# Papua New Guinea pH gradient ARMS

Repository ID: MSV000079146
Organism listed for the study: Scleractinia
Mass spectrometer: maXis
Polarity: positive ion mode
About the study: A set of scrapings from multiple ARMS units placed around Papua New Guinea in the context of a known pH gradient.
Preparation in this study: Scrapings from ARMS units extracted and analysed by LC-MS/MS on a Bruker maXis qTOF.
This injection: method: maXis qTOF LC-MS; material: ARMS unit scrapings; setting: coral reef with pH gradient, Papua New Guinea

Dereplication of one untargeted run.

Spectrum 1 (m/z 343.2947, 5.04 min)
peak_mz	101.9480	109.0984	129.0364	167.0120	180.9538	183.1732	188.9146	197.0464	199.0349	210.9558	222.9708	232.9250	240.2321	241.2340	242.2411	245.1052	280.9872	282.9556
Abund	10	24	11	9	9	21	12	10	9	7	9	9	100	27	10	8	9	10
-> The ion is C19H39N2O3+.

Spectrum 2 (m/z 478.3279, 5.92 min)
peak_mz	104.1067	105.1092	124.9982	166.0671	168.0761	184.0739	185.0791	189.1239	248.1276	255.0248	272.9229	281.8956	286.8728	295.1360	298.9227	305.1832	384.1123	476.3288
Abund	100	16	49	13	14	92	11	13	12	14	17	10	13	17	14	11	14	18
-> The ion is C24H49NO6P+.

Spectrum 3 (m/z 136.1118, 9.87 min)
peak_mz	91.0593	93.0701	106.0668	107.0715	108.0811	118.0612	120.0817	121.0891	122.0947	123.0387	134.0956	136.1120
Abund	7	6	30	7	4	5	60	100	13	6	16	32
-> The ion is C9H14N+.

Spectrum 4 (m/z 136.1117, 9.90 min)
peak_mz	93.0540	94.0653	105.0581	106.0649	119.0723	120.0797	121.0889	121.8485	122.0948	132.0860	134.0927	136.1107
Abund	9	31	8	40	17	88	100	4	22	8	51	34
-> The ion is C9H14N+.

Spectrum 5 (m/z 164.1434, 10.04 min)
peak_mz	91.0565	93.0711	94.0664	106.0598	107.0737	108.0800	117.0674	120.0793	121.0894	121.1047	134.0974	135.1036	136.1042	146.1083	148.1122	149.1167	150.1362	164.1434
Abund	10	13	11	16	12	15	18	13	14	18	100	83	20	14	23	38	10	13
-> C11H18N+; most likely C11H17N as [M+H]+. No structure assigned.

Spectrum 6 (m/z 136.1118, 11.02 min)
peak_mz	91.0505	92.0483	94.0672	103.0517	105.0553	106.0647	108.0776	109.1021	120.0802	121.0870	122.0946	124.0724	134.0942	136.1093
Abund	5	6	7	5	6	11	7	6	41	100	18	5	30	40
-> The ion is C9H14N+.

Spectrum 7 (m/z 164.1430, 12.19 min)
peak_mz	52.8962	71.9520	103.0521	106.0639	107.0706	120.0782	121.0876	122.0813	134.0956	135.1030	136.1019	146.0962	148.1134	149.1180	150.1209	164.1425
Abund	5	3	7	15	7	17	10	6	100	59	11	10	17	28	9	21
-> C11H18N+; most likely C11H17N as [M+H]+. No structure assigned.

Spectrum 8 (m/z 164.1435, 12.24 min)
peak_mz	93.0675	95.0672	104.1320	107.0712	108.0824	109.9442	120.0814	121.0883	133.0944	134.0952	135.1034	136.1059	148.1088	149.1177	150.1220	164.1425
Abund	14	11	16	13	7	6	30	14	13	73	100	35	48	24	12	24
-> C11H18N+; most likely C11H17N as [M+H]+. No structure assigned. Class: Pyridines and derivatives.
